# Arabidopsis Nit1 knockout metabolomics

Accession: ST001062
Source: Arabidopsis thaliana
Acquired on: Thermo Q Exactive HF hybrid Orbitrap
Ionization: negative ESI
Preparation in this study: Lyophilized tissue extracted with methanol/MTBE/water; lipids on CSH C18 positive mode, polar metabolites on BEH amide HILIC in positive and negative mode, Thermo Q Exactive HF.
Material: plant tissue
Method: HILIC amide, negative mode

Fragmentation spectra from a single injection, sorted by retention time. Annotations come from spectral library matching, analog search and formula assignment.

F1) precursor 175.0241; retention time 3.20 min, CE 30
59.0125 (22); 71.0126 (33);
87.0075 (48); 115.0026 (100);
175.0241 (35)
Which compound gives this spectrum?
Ascorbic acid, C6H8O6, [M-H]-, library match (level 2). SMILES O=C1OC(C(O)CO)C(O)=C1O Ambiguous: OCC(O)c1oc(O)c(O)c1O fits too. Belongs to Organoheterocyclic compounds / Dihydrofurans.
Fragment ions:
  59.0125 = C2H3O2- loss of C4H4O4
  71.0126 = C3H3O2- loss of C3H4O4
  87.0075 = C3H3O3- loss of C3H4O3
  115.0026 = C4H3O4- loss of C2H4O2
  175.0241 = precursor

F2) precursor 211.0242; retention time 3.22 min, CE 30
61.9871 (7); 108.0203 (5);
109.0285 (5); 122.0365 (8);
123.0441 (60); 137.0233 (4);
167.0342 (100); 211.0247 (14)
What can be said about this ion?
Likely formula C9H8O6 ([M-H]-, ion C9H7O6-). Class: Benzene and substituted derivatives.
Fragment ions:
  109.0285 = C6H5O2- loss of C3H2O4
  123.0441 = C7H7O2- loss of C2O4
  137.0233 = C7H5O3- loss of C2H2O3
  167.0342 = C8H7O4- loss of CO2
  211.0247 = precursor
Structure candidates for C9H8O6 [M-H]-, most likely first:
  4-(carboxymethyl)-2,5-dihydroxybenzoic acid, O=C(O)Cc1cc(O)c(C(=O)O)cc1O: 35%
  O=C(O)C(C(=O)O)c1ccc(O)c(O)c1 (in silico): 6%
  2-(carboxymethyl)-4,5-dihydroxybenzoic acid, O=C(O)Cc1cc(O)c(O)cc1C(=O)O: 5%
  none of these: 54%

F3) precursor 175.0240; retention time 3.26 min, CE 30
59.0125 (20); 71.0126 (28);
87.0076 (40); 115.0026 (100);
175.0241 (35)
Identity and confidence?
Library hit: Ascorbic acid; C6H8O6; [M-H]-; O=C1OC(C(O)CO)C(O)=C1O. The spectrum does not separate it from OCC(O)c1oc(O)c(O)c1O.
Fragment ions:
  59.0125 = C2H3O2- loss of C4H4O4
  71.0126 = C3H3O2- loss of C3H4O4
  87.0076 = C3H3O3- loss of C3H4O3
  115.0026 = C4H3O4- loss of C2H4O2
  175.0241 = precursor

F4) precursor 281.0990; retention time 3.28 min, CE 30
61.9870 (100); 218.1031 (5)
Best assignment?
Composition C9H17N2O8-; not identified further.

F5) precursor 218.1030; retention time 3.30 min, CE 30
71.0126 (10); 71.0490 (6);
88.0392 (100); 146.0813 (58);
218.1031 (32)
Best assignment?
[M-H]- of pantothenic acid (C9H17NO5); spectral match. CC(C)(CO)C(O)C(=O)NCCC(=O)O.
Fragment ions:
  71.0126 = C3H3O2- loss of C6H13NO3
  71.0490 = C4H7O- loss of C5H9NO4
  88.0392 = C3H6NO2- loss of C6H10O3
  146.0813 = C6H12NO3- loss of C3H4O2
  218.1031 = precursor

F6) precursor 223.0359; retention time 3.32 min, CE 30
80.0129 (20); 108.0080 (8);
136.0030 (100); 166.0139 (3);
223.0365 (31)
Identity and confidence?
Best ion formula, uncertain: C9H7N2O5-.
Fragment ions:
  80.0129 = C4H2NO- loss of C5H5NO4
  223.0365 = precursor

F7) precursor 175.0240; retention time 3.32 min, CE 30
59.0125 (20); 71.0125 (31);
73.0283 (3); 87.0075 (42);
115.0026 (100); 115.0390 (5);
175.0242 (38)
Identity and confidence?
[M-H]- of Ascorbic acid (C6H8O6); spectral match. O=C1OC(C(O)CO)C(O)=C1O Ambiguous: OCC(O)c1oc(O)c(O)c1O fits too. Compound class: Organoheterocyclic compounds > Dihydrofurans.
Fragment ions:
  59.0125 = C2H3O2- loss of C4H4O4
  71.0125 = C3H3O2- loss of C3H4O4
  73.0283 = C3H5O2- loss of C3H2O4
  87.0075 = C3H3O3- loss of C3H4O3
  115.0026 = C4H3O4- loss of C2H4O2
  175.0242 = precursor

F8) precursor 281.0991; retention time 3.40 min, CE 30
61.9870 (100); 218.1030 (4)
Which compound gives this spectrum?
Composition C9H17N2O8-; not identified further.

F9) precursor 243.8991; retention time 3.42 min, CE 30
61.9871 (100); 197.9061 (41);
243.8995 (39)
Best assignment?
No annotation.

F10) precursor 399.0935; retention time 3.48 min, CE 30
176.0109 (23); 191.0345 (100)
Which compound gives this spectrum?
Composition C17H19O11-; not identified further.
Fragment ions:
  191.0345 = C10H7O4-

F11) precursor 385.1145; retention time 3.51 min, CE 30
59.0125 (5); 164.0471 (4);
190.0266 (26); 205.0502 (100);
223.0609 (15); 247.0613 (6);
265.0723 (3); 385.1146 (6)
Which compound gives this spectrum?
Likely formula C17H22O10 ([M-H]-, ion C17H21O10-). Class: Cinnamic acids and derivatives.
Fragment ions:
  59.0125 = C2H3O2-
  190.0266 = C10H6O4-•
  205.0502 = C11H9O4- loss of C6H12O6
  385.1146 = precursor
Structure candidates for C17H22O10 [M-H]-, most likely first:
  Sinapoylhexoside, COc1cc(C=CC(=O)OC2OC(CO)C(O)C(O)C2O)cc(OC)c1O: 22%
  COc1cc(C=CC(=O)OC2C(O)OC(CO)C(O)C2O)cc(OC)c1O (in silico): 12%
  COc1cc(C=CC(=O)OC2C(O)C(O)OC(CO)C2O)cc(OC)c1O: 4%
  COc1cc(C=CC(=O)OCC2OC(O)C(O)C(O)C2O)cc(OC)c1O: 3%
  none of these: 59%

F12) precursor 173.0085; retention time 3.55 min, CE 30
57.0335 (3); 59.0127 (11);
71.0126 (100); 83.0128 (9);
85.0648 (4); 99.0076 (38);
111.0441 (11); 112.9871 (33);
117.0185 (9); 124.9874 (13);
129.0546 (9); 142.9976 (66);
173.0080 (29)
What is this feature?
Level 2: Dehydroascorbic acid | C6H6O6 | [M-H]- | O=C1OC(C(O)CO)C(=O)C1=O.
Fragment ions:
  57.0335 = C3H5O- loss of C3O5
  59.0127 = C2H3O2- acetate or sugar cross-ring ion
  71.0126 = C3H3O2- loss of C3H2O4
  83.0128 = C4H3O2- loss of C2H2O4
  99.0076 = C4H3O3- loss of C2H2O3
  112.9871 = C4HO4- loss of C2H4O2
  142.9976 = C5H3O5- loss of CH2O
  173.0080 = precursor

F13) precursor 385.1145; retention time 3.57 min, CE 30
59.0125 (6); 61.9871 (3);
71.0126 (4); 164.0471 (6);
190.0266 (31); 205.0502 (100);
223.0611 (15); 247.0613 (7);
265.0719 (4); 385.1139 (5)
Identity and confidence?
Likely formula C17H22O10 ([M-H]-, ion C17H21O10-). Class: Cinnamic acids and derivatives.
Fragment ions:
  59.0125 = C2H3O2-
  190.0266 = C10H6O4-•
  205.0502 = C11H9O4- loss of C6H12O6
  385.1139 = precursor
Structure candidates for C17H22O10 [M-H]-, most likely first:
  Sinapoylhexoside, COc1cc(C=CC(=O)OC2OC(CO)C(O)C(O)C2O)cc(OC)c1O: 22%
  COc1cc(C=CC(=O)OC2C(O)OC(CO)C(O)C2O)cc(OC)c1O (in silico): 12%
  COc1cc(C=CC(=O)OC2C(O)C(O)OC(CO)C2O)cc(OC)c1O: 4%
  COc1cc(C=CC(=O)OCC2OC(O)C(O)C(O)C2O)cc(OC)c1O: 3%
  none of these: 59%

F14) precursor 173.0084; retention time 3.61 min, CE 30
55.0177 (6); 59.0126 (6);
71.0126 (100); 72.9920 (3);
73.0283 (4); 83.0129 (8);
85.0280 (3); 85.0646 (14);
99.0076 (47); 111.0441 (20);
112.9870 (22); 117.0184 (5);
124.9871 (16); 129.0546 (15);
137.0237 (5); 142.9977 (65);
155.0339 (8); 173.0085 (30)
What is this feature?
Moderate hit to Dehydroascorbic acid, O=C1OC(C(O)CO)C(=O)C1=O; C6H6O6 as [M-H]-. The formula is firmer than the structure.
Fragment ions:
  55.0177 = C3H3O- loss of C3H2O5
  59.0126 = C2H3O2- loss of C4H2O4
  71.0126 = C3H3O2- loss of C3H2O4
  72.9920 = C2HO3- loss of C4H4O3
  73.0283 = C3H5O2- loss of C3O4
  83.0129 = C4H3O2- loss of C2H2O4
  85.0280 = C4H5O2- loss of C2O4
  99.0076 = C4H3O3- loss of C2H2O3
  112.9870 = C4HO4- loss of C2H4O2
  142.9977 = C5H3O5- loss of CH2O
  173.0085 = precursor

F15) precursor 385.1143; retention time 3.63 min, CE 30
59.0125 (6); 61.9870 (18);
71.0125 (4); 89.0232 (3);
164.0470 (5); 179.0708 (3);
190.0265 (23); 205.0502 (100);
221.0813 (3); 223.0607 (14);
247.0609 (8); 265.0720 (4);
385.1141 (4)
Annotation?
Composition C17H21O10-; not identified further. Class: Cinnamic acids and derivatives.
Fragment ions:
  59.0125 = C2H3O2-
  190.0265 = C10H6O4-•
  205.0502 = C11H9O4- loss of C6H12O6
  223.0607 = C11H11O5- loss of C6H10O5
  385.1141 = precursor

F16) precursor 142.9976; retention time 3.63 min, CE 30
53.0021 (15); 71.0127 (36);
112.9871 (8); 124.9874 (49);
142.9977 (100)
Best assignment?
Composition C5H3O5-; not identified further.
Fragment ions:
  53.0021 = C3HO- loss of C2H2O4
  71.0127 = C3H3O2- loss of C2O3
  112.9871 = C4HO4- loss of CH2O
  142.9977 = precursor

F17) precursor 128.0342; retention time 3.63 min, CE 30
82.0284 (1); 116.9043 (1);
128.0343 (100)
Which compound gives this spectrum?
Composition C5H6NO3-; not identified further.
Fragment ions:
  82.0284 = C4H4NO- loss of CH2O2
  128.0343 = precursor

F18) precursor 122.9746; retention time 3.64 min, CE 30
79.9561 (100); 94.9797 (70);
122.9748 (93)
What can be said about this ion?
Likely formula C2H4O4S ([M-H]-, ion C2H3O4S-). Class: Organic sulfonic acids and derivatives.
Fragment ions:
  94.9797 = CH3O3S- loss of CO
  122.9748 = precursor
Structure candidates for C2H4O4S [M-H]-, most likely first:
  Sulfoacetaldehyde, O=CCS(=O)(=O)O: 39%
  oxirane-2-sulfonic acid, O=S(=O)(O)C1CO1: 4%
  none of these: 57%

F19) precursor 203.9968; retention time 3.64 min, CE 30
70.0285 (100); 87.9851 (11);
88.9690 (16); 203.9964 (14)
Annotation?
Likely formula C6H7NO5S ([M-H]-, ion C6H6NO5S-). Class: Carboxylic acids and derivatives.
Fragment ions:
  70.0285 = C3H4NO- loss of C3H2O4S
  87.9851 = C2H2NOS- loss of C4H4O4
  88.9690 = C2HO2S- loss of C4H5NO3
  203.9964 = precursor

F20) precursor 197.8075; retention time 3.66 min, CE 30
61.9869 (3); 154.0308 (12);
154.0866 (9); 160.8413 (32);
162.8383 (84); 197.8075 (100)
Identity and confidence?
Unassigned.

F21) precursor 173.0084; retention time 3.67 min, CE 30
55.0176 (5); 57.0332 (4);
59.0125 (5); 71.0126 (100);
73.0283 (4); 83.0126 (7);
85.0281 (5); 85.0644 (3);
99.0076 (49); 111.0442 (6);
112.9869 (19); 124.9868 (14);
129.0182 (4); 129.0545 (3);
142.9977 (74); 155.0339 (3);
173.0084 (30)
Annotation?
Dehydroascorbic acid, C6H6O6, [M-H]-, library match (level 2). SMILES O=C1OC(C(O)CO)C(=O)C1=O. Class: Lactones.
Fragment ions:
  55.0176 = C3H3O- loss of C3H2O5
  57.0332 = C3H5O- loss of C3O5
  59.0125 = C2H3O2- acetate or sugar cross-ring ion
  71.0126 = C3H3O2- loss of C3H2O4
  73.0283 = C3H5O2- loss of C3O4
  83.0126 = C4H3O2- loss of C2H2O4
  85.0281 = C4H5O2- loss of C2O4
  99.0076 = C4H3O3- loss of C2H2O3
  112.9869 = C4HO4- loss of C2H4O2
  129.0182 = C5H5O4- loss of CO2
  142.9977 = C5H3O5- loss of CH2O
  173.0084 = precursor

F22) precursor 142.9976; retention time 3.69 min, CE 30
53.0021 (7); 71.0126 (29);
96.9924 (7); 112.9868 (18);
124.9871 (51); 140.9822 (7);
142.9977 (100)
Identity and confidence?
Composition C5H3O5-; not identified further.
Fragment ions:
  53.0021 = C3HO- loss of C2H2O4
  71.0126 = C3H3O2- loss of C2O3
  96.9924 = C4HO3- loss of CH2O2
  112.9868 = C4HO4- loss of CH2O
  142.9977 = precursor

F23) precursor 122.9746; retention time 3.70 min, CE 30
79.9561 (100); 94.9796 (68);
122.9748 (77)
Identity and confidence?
Likely formula C2H4O4S ([M-H]-, ion C2H3O4S-). Class: Organic sulfonic acids and derivatives.
Fragment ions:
  94.9796 = CH3O3S- loss of CO
  122.9748 = precursor
Structure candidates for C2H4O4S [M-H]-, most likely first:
  Sulfoacetaldehyde, O=CCS(=O)(=O)O: 39%
  oxirane-2-sulfonic acid, O=S(=O)(O)C1CO1: 4%
  none of these: 57%

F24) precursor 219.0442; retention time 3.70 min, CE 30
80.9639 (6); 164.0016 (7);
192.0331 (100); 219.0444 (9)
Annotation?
Ion C7H11N2O4S-; neutral C7H12N2O4S, RDBE 3; structure open.
Fragment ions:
  80.9639 = HO3S- loss of C7H10N2O
  164.0016 = C4H6NO4S- loss of C3H5N
  192.0331 = C6H10NO4S- loss of HCN
  219.0444 = precursor

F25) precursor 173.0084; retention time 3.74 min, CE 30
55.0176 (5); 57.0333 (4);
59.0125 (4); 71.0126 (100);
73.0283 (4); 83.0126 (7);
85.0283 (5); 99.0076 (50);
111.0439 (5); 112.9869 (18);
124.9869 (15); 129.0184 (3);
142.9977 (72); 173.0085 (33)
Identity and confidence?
C6H6O6, seen as [M-H]-. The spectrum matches Dehydroascorbic acid, O=C1OC(C(O)CO)C(=O)C1=O (MSI level 2). Compound class: Organoheterocyclic compounds > Lactones.
Fragment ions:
  55.0176 = C3H3O- loss of C3H2O5
  57.0333 = C3H5O- loss of C3O5
  59.0125 = C2H3O2- acetate or sugar cross-ring ion
  71.0126 = C3H3O2- loss of C3H2O4
  73.0283 = C3H5O2- loss of C3O4
  83.0126 = C4H3O2- loss of C2H2O4
  85.0283 = C4H5O2- loss of C2O4
  99.0076 = C4H3O3- loss of C2H2O3
  112.9869 = C4HO4- loss of C2H4O2
  129.0184 = C5H5O4- loss of CO2
  142.9977 = C5H3O5- loss of CH2O
  173.0085 = precursor

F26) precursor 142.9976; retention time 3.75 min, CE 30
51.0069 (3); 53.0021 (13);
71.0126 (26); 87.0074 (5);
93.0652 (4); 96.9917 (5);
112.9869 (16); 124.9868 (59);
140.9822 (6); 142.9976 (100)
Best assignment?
Composition C5H3O5-; not identified further.
Fragment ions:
  53.0021 = C3HO- loss of C2H2O4
  71.0126 = C3H3O2- loss of C2O3
  87.0074 = C3H3O3- loss of C2O2
  96.9917 = C4HO3- loss of CH2O2
  112.9869 = C4HO4- loss of CH2O
  142.9976 = precursor

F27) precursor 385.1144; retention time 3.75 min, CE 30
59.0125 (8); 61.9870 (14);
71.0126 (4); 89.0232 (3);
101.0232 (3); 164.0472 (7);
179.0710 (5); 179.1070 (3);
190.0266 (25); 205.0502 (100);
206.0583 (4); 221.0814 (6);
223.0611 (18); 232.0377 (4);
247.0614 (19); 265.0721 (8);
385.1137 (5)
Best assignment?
Composition C17H21O10-; not identified further. Class: Cinnamic acids and derivatives.
Fragment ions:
  59.0125 = C2H3O2-
  71.0126 = C3H3O2-
  179.0710 = C10H11O3-
  190.0266 = C10H6O4-•
  205.0502 = C11H9O4- loss of C6H12O6
  221.0814 = C12H13O4- loss of C5H8O6
  385.1137 = precursor

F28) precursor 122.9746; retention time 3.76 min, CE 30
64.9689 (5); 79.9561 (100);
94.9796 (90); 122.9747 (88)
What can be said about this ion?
Likely formula C2H4O4S ([M-H]-, ion C2H3O4S-). Class: Organic sulfonic acids and derivatives.
Fragment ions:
  64.9689 = HO2S- loss of C2H2O2
  94.9796 = CH3O3S- loss of CO
  122.9747 = precursor
Structure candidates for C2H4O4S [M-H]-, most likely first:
  Sulfoacetaldehyde, O=CCS(=O)(=O)O: 39%
  oxirane-2-sulfonic acid, O=S(=O)(O)C1CO1: 4%
  none of these: 57%

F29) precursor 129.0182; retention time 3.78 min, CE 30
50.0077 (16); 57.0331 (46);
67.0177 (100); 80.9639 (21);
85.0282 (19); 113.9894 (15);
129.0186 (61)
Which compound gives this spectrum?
Composition C5H5O4-; not identified further.
Fragment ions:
  57.0331 = C3H5O- loss of C2O3
  67.0177 = C4H3O- loss of CH2O3
  85.0282 = C4H5O2- loss of CO2
  129.0186 = precursor
